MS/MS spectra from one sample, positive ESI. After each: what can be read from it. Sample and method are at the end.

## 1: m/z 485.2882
313.275	100	C19H37O3+
314.281	24
173.023	11
341.306	7
155.014	6
98.983	6
449.272	4
247.063	4
481.097	4
483.259	4
436.699	3
123.119	3
393.226	3
90.068	3
269.182	3
483.350	3
257.247	3	C16H33O2+
423.207	3
-> C22H45O9P, [M+H]+: LPG 16:0 or an isomer (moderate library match). Branching and the place of the chain on the backbone are not determined. Belongs to lysophosphatidylglycerol. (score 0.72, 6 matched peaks). Retention time: 5.3 min.

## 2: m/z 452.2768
311.258	100	C19H35O3+
312.261	14
280.266	14
434.267	8	C21H41NO6P+ (loss of H2O)
155.015	6
452.277	6	C21H43NO7P+ (precursor)
216.064	4	C5H15NO6P+
391.222	4
281.267	3
173.020	2
98.984	2
392.229	2
313.268	2
-> Lipid: LPE 16:1 (C21H42NO7P, [M+H]+). Retention time: 4.3 min.

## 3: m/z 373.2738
355.265	100	C24H35O2+ (loss of H2O)
356.269	25
371.241	14
143.086	11	C11H11+
245.160	10
337.247	9
133.103	8
225.157	8
131.087	8
285.163	7
373.275	7	C24H37O3+ (precursor)
159.130	6
161.134	6	C12H17+
215.175	6
256.948	6
138.990	6
199.143	6
107.081	5
-> Ion formula C24H37O3+; adduct and structure open. Estimated probability 1.00. Retention time: 3.5 min.

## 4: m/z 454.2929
313.275	100	C19H37O3+
314.280	20
282.281	13	C18H36NO+
216.065	8
454.293	5	C21H45NO7P+ (precursor)
393.241	5	C19H38O6P+ (loss of C2H7NO)
436.283	5	C21H43NO6P+ (loss of H2O)
85.100	3
239.238	3
155.014	2
283.285	2
-> Level 3: LPE 16:0 | C21H44NO7P | [M+H]+. Retention time: 4.7 min.

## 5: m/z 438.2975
438.298	100	C21H45NO6P+ (precursor)
266.285	62	C18H36N+
284.295	33	C18H38NO+
420.285	25	C21H43NO5P+ (loss of H2O)
267.290	12
364.261	9	C18H39NO4P+ (loss of C3H6O2)
155.010	9	C3H8O5P+
421.290	7
285.299	5
198.055	5
142.027	4	C2H9NO4P+
98.984	3	H4O4P+
84.082	2	C5H10N+
395.255	2
83.087	2	C6H11+
95.086	2	C7H11+
297.281	2
97.101	1	C7H13+
-> C21H44NO6P, [M+H]+: LPE O-16:1 or an isomer (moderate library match). Compound class: ether lysophosphatidylethanolamine. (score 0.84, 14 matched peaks). Retention time: 4.9 min.

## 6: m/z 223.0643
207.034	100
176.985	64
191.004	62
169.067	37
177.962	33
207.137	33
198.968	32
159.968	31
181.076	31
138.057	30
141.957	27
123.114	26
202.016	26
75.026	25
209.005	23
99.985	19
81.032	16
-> No annotation. Retention time: 4.2 min.

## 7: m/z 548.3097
286.178	100
136.076	32	C8H10NO+
183.149	22	C10H19N2O+
211.145	16	C11H19N2O2+
86.097	14	C5H12N+
287.180	14
235.146	12	C13H19N2O2+
263.142	6
129.102	6	C6H13N2O+
110.071	5	C5H8N3+
189.124	5	C8H17N2O3+
84.081	3
548.314	3	C27H42N5O7+ (precursor)
376.188	3
233.127	3
120.082	3
167.081	3
261.126	2
-> Ion formula C27H42N5O7+; adduct and structure open. Likely class: Polypeptides. Estimated probability 0.99. Retention time: 2.4 min.

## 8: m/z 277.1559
136.076	100	C8H10NO+
277.154	79	C15H21N2O3+ (precursor)
86.096	50	C5H12N+
107.049	42	C7H7O+
171.114	32	C8H15N2O2+
120.080	16
211.143	15
249.162	14	C14H21N2O2+ (loss of CO)
244.128	13
84.044	11
204.138	10	C13H18NO+ (loss of C2H3NO2)
183.151	9
84.081	9	C5H10N+
115.088	8
130.049	8
232.137	8
119.050	7	C8H7O+
116.070	7
-> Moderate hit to Cyclo(Tyr-Leu), CC(C)CC1NC(=O)C(Cc2ccc(O)cc2)NC1=O; C15H20N2O3 as [M+H]+. The formula is firmer than the structure. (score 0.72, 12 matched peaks). Retention time: 2.4 min.

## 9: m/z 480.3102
339.289	100	C21H39O3+
340.291	18
308.294	12	C20H38NO+
480.309	10	C23H47NO7P+ (precursor)
198.052	7	C5H13NO5P+
419.257	5	C21H40O6P+ (loss of C2H7NO)
216.064	4
462.287	2
265.254	2
181.006	2
-> lysophosphatidylethanolamine; LPE 18:1; C23H46NO7P; [M+H]+. Double-bond position and branching are not determined. Retention time: 4.9 min.

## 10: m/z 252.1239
206.117	100	C12H16NO2+ (loss of CH2O2)
165.056	88	C9H9O3+ (loss of C4H9NO)
136.076	55	C8H10NO+
207.123	34
252.126	30	C13H18NO4+ (precursor)
123.046	29
119.048	22	C8H7O+
166.055	12
206.078	10
243.151	9
91.060	9
86.073	8
202.079	7
147.073	7
121.070	6
95.050	6	C6H7O+
235.182	6
124.049	6
-> Ion C13H18NO4+, likely [M+H]+ of C13H17NO4; structure open. Likely class: Carboxylic acids and derivatives. Estimated probability 0.96. Retention time: 2.5 min.
Candidates for C13H17NO4 [M+H]+, with the chance of each: CC(C)C(=O)NC(Cc1ccc(O)cc1)C(=O)O 14%; Tyr-C4:0, CCCC(=O)NC(Cc1ccc(O)cc1)C(=O)O 14%; 3-(4-hydroxyphenyl)-2-(4-oxobutylamino)propanoic acid, O=CCCCNC(Cc1ccc(O)cc1)C(=O)O 8%; N-(3-Oxobutyl)-tyrosine, CC(=O)CCNC(Cc1ccc(O)cc1)C(=O)O 5%; none of these 59%

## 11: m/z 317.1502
124.075	100	C7H10NO+
317.149	35	C17H21N2O4+ (precursor)
86.095	10	C5H12N+
125.079	8
132.082	8	C9H10N+
299.138	8	C17H19N2O3+ (loss of H2O)
286.167	7
102.090	7
81.072	6
187.107	4	C8H15N2O3+
159.114	4
189.105	3
178.091	3
123.118	3
102.053	3
129.103	3
131.071	3
315.113	3
-> Ion C17H21N2O4+, likely [M+H]+ of C17H20N2O4; structure open. Estimated probability 0.96. Retention time: 2.0 min.

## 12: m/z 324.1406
155.031	100	C5H8NaO4+
277.141	87
324.142	65	C14H23NNaO6+ (precursor)
278.145	25
123.114	21
81.070	14	C6H9+
155.003	10
227.062	9
195.175	8
77.039	7	C6H5+
101.026	7
87.043	7
140.050	6	C10H6N+
177.090	6	C9H14NaO2+
251.146	6
114.024	5
225.152	5
295.303	5
-> Ion C14H23NNaO6+, likely [M+Na]+ of C14H23NO6; structure open. Likely class: Fatty Acyls. Estimated probability 0.91. Retention time: 4.0 min.

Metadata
Source given for the study: Homo sapiens
Mass spectrometer: maXis
Study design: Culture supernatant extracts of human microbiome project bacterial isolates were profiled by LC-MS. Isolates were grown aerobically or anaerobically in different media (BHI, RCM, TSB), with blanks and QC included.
Run details: strain: Fusobacterium nucleatum CTI-06; material: culture supernatant; medium: reinforced clostridial medium; setting: anaerobic; method: C18 reverse phase, positive ESI, maXis Impact HD; extract: SPE, 100% methanol elution
Title: HMP cultures full set
